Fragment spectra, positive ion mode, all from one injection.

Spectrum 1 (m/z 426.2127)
[99.0442, 15] (C5H7O2+)|[107.0856, 6] (C8H11+)|[125.0964, 6] (C8H13O+)|[215.1280, 100] (C11H19O4+)|[259.1546, 7] (C13H23O5+)|[285.1488, 6] (C18H21O3+)|[299.1645, 8] (C19H23O3+)|[317.1751, 6] (C19H25O4+)|[327.1594, 12] (C20H23O4+ (loss of CH9NO4))|[331.1542, 7] (C19H23O5+ (loss of C2H9NO3))|[345.1326, 5] (C19H21O6+ (loss of C2H11NO2))|[345.1702, 17] (C20H25O5+ (loss of CH7NO3))|[349.1647, 5] (C19H25O6+ (loss of C2H7NO2))|[355.1540, 6] (C21H23O5+ (loss of H9NO3))|[363.1432, 6] (C19H23O7+ (loss of C2H9NO))|[363.1808, 10] (C20H27O6+ (loss of CH5NO2))|[373.1647, 18] (C21H25O6+ (loss of 2 H2O + NH3))|[373.2027, 7]|[391.1357, 7]|[391.1755, 30] (C21H27O7+ (loss of H2O + NH3))|[391.2255, 8]|[409.1865, 15] (C21H29O8+ (loss of NH3))
What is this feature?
C21H32NO8+; most likely C21H28O8 as [M+NH4]+. No structure assigned. It comes off at 6.4 min.

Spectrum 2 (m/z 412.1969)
[99.0442, 27] (C5H7O2+)|[109.1013, 42] (C8H13+)|[131.0857, 26] (C10H11+)|[145.1015, 23] (C11H13+)|[157.1011, 23] (C12H13+)|[185.1327, 22] (C14H17+)|[195.1171, 44] (C15H15+)|[197.1326, 23] (C15H17+)|[211.1484, 27] (C16H19+)|[213.1279, 24] (C15H17O+)|[281.1900, 52]|[285.1490, 26] (C18H21O3+)|[299.2012, 76]|[313.1438, 32] (C19H21O4+ (loss of CH9NO4))|[317.2118, 42]|[331.1543, 55] (C19H23O5+ (loss of CH7NO3))|[349.1649, 43] (C19H25O6+ (loss of CH5NO2))|[359.1489, 45] (C20H23O6+ (loss of 2 H2O + NH3))|[359.1869, 35]|[377.1598, 100] (C20H25O7+ (loss of H2O + NH3))|[377.1984, 31]|[395.1704, 62] (C20H27O8+ (loss of NH3))
Which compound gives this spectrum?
C20H30NO8+; most likely C20H26O8 as [M+NH4]+. No structure assigned. It comes off at 6.4 min.

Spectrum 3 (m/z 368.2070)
[107.0857, 15] (C8H11+)|[159.1170, 14] (C12H15+)|[227.1434, 15] (C16H19O+)|[245.1539, 20] (C16H21O2+)|[255.1386, 15] (C17H19O2+)|[259.1335, 15] (C16H19O3+)|[259.1695, 18] (C17H23O2+)|[269.1539, 25] (C18H21O2+ (loss of CH9NO4))|[273.1488, 19] (C17H21O3+ (loss of C2H9NO3))|[287.1284, 21] (C17H19O4+ (loss of C2H11NO2))|[287.1645, 45] (C18H23O3+ (loss of CH7NO3))|[291.1596, 15] (C17H23O4+ (loss of C2H7NO2))|[297.1488, 15] (C19H21O3+ (loss of H9NO3))|[305.1386, 28] (C17H21O5+ (loss of C2H9NO))|[305.1751, 38] (C18H25O4+ (loss of CH5NO2))|[315.1594, 52] (C19H23O4+ (loss of 2 H2O + NH3))|[315.1963, 15]|[333.1330, 39]|[333.1701, 100] (C19H25O5+ (loss of H2O + NH3))|[351.1438, 60]|[351.1812, 72] (C19H27O6+ (loss of NH3))|[368.2118, 20]
Identity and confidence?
C19H30NO6+; most likely C19H26O6 as [M+NH4]+. No structure assigned. It comes off at 6.5 min.

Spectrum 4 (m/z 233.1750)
[79.0545, 19] (C6H7+)|[81.0701, 100] (C6H9+)|[95.0856, 13] (C7H11+)|[97.0650, 38] (C6H9O+)|[99.0805, 59] (C6H11O+)|[105.0700, 15] (C8H9+)|[107.0857, 12] (C8H11+)|[115.0755, 77] (C6H11O2+)|[117.0911, 19] (C6H13O2+)|[119.0857, 24] (C9H11+)|[131.0857, 18] (C10H11+)|[145.1013, 25] (C11H13+ (loss of CH12O4))|[157.1225, 68] (C9H17O2+ (loss of C3H8O2))|[159.0806, 13]|[159.1171, 25]|[173.0963, 25]|[173.1325, 24]|[187.1118, 27]|[187.1482, 17]|[215.1062, 18]|[215.1434, 20]|[216.0452, 84]
What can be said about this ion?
Ion formula C12H25O4+; adduct and structure open. It comes off at 6.5 min.

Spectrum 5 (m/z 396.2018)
[223.1482, 9] (C17H19+)|[227.1431, 8] (C16H19O+)|[251.1444, 11]|[255.1386, 10] (C17H19O2+)|[269.1540, 27] (C18H21O2+)|[271.1695, 9] (C18H23O2+)|[287.1645, 14] (C18H23O3+)|[297.1489, 24] (C19H21O3+ (loss of CH9NO4))|[301.1440, 11] (C18H21O4+ (loss of C2H9NO3))|[315.1596, 49] (C19H23O4+ (loss of CH7NO3))|[319.1548, 10] (C18H23O5+ (loss of C2H7NO2))|[325.1437, 9] (C20H21O4+ (loss of H9NO3))|[333.1333, 9] (C18H21O6+ (loss of C2H9NO))|[333.1701, 32] (C19H25O5+ (loss of CH5NO2))|[343.1545, 35] (C20H23O5+ (loss of 2 H2O + NH3))|[343.1913, 10]|[361.1281, 12]|[361.1651, 100] (C20H25O6+ (loss of H2O + NH3))|[361.2019, 9]|[379.1370, 12]|[379.1758, 56] (C20H27O7+ (loss of NH3))|[396.2038, 10] (C20H30NO7+ (precursor))
Which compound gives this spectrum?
C20H30NO7+; most likely C20H26O7 as [M+NH4]+. No structure assigned. It comes off at 6.5 min.

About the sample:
Source given for the study: environmental samples
Acquired on: Q Exactive
Study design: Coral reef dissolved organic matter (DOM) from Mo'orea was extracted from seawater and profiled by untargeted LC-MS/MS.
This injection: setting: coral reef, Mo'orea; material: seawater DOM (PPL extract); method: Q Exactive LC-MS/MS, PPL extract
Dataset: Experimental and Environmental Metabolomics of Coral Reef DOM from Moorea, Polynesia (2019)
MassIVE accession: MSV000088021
